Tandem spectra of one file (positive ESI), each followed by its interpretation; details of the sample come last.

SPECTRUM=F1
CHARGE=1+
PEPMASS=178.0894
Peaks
{79.0534, 4} <C6H7+ loss of CH9NO2S>, {84.0785, 4},
{84.9611, 7}, {85.0409, 3},
{99.0466, 5}, {101.1068, 3},
{112.9911, 5}, {116.0721, 5},
{130.0894, 4}, {131.0527, 5} <C6H11OS+ loss of CH5NO>,
{132.0824, 12}, {133.0322, 65} <C5H9O2S+ loss of C2H7N>,
{150.0583, 4} <C5H12NO2S+ loss of C2H4>, {158.9521, 5},
{159.1263, 3}, {160.0744, 5},
{160.1027, 5}, {178.0890, 100} <precursor>
END
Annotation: The ion is C7H16NO2S+. Likely class: Carboxylic acids and derivatives. It comes off at 0.6 min.

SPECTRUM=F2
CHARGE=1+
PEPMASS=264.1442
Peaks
{84.0799, 14} <C5H10N+ loss of C6H12O6>, {114.0668, 10},
{122.0720, 11} <C8H10O+•>, {130.0847, 10},
{132.1000, 22}, {142.0836, 9},
{150.0533, 10}, {182.1162, 11},
{200.1274, 64} <C10H18NO3+ loss of CH2O2 + H2O>, {201.1340, 15},
{202.0628, 9}, {218.1411, 12},
{220.0780, 9}, {228.1234, 23} <C11H18NO4+ loss of 2 H2O>,
{245.0873, 13}, {246.0894, 17},
{246.1342, 100} <C11H20NO5+ loss of H2O>, {264.1432, 37} <precursor>
END
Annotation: The ion is C11H22NO6+. It comes off at 0.7 min.

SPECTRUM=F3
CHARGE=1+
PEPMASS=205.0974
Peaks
{118.0644, 6} <C8H8N+ loss of C3H5NO2>, {144.0800, 6} <C10H10N+ loss of CH3NO2>,
{146.0604, 24} <C9H8NO+ loss of C2H5NO>, {159.0918, 4} <C10H11N2+ loss of CH2O2>,
{188.0708, 100} <C11H10NO2+ loss of NH3>, {189.0735, 8},
{205.0970, 24} <precursor>
END
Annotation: C11H12N2O2, seen as [M+H]+. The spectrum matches Tryptophan, NC(Cc1c[nH]c2ccccc12)C(=O)O (MSI level 2). Ambiguous: O=C(O)CNCc1c[nH]c2ccccc12 fits too. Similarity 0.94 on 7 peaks. It comes off at 1.7 min.

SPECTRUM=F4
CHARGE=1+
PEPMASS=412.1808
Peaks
{84.0447, 6} <C4H6NO+>, {91.0394, 5} <C3H7O3+>,
{108.0436, 5} <C6H6NO+>, {126.0562, 37},
{127.0469, 7}, {138.0555, 22} <C7H8NO2+>,
{144.0655, 34} <C6H10NO3+>, {145.0694, 5},
{168.0650, 13} <C8H10NO3+>, {186.0764, 33} <C8H12NO4+>,
{204.0855, 94} <C8H14NO5+>, {205.0868, 8},
{206.0980, 5}, {215.1332, 6},
{250.1294, 100} <C10H20NO6+ loss of C6H10O5>, {251.1308, 9},
{371.0785, 7}, {410.1613, 15}
END
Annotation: Ion C16H30NO11+, likely [M+H]+ of C16H29NO11; structure open. Likely class: Organooxygen compounds. It comes off at 1.6 min.
Candidates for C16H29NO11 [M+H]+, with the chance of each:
- CCOC1OC(CO)C(O)C(OC2OC(CO)C(O)C(O)C2O)C1NC(C)=O (in silico) 16%
- CCOC1OC(CO)C(O)C(OC2OC(CO)C(O)C(O)C2NC(C)=O)C1O 3%
- something else 81%

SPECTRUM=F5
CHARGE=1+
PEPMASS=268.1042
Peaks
{81.0336, 8} <C5H5O+ loss of C5H9N5O3>, {84.0791, 13},
{85.0655, 15} <C5H9O+ loss of C5H5N5O3>, {126.0542, 10} <C6H8NO2+ loss of C4H6N4O2>,
{132.1029, 7}, {136.0616, 100} <C5H6N5+ loss of C5H8O4>,
{137.0460, 49} <C5H5N4O+ loss of C5H9NO3>, {137.0662, 15},
{141.0500, 8}, {152.0570, 81} <C5H6N5O+ loss of C5H8O3>,
{153.0421, 15} <C7H7NO3+•>, {197.0537, 14} <C6H7N5O3+•>,
{216.1355, 7}, {219.1413, 8},
{224.1320, 9}, {239.0194, 7},
{252.0636, 7}, {268.1046, 58} <precursor>
END
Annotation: The ion is C10H14N5O4+. It comes off at 0.4 min.
Candidates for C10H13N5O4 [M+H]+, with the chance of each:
- Adenosine, Nc1ncnc2c1ncn2C1OC(CO)C(O)C1O 10%
- Nc1nc(=O)c2ncn(C3OC(CO)CC3O)c2[nH]1 9%
- something else 81%

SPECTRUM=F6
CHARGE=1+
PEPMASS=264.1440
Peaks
{86.0958, 18} <C5H12N+ loss of C6H10O6>, {114.0645, 22},
{129.0511, 15}, {131.0578, 19},
{132.1019, 90} <C6H14NO2+ loss of C5H8O4>, {133.0538, 13},
{139.0772, 15}, {149.1333, 21},
{178.0578, 13}, {182.1130, 14},
{200.1281, 89} <C10H18NO3+ loss of CH2O2 + H2O>, {218.1366, 21},
{219.1435, 18}, {227.0734, 13},
{228.1221, 60} <C11H18NO4+ loss of 2 H2O>, {246.1341, 100} <C11H20NO5+ loss of H2O>,
{248.0786, 14}, {264.1446, 49} <precursor>
END
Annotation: The ion is C11H22NO6+. Likely class: Carboxylic acids and derivatives. It comes off at 0.4 min.

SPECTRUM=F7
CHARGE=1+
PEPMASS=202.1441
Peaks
{85.0300, 9}, {114.0681, 10},
{125.0299, 10}, {128.0275, 11},
{139.1308, 9}, {140.1019, 9},
{142.0926, 12}, {147.1146, 9},
{153.0370, 11}, {156.1383, 100} <C9H18NO+ loss of CH2O2>,
{157.1406, 11}, {159.0505, 10},
{159.0866, 9}, {170.0954, 12},
{172.1082, 10}, {174.0633, 14},
{184.1316, 10}, {202.1429, 58} <precursor>
END
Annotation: The ion is C10H20NO3+. It comes off at 0.5 min.

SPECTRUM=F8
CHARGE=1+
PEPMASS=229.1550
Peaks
{86.0967, 50} <C5H12N+ loss of C6H9NO3>, {87.1010, 5},
{116.0702, 90} <C5H10NO2+ loss of C6H11NO>, {129.1021, 5} <C6H13N2O+ loss of C5H8O2>,
{133.0328, 4}, {182.0930, 6},
{182.1166, 4} <C10H16NO2+ loss of CH5NO>, {183.0757, 6},
{184.0994, 4}, {212.0927, 9},
{229.1548, 100} <precursor>
END
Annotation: Ion C11H21N2O3+, likely [M+H]+ of C11H20N2O3; structure open. Likely class: Carboxylic acids and derivatives. It comes off at 1.7 min.
Candidates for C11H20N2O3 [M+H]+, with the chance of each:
- H-Ile-Pro-OH, CCC(C)C(N)C(=O)N1CCCC1C(=O)O 13%
- Leucylproline, CC(C)CC(N)C(=O)N1CCCC1C(=O)O 10%
- something else 77%

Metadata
Organism: Mus musculus
Instrument: maXis
Preparation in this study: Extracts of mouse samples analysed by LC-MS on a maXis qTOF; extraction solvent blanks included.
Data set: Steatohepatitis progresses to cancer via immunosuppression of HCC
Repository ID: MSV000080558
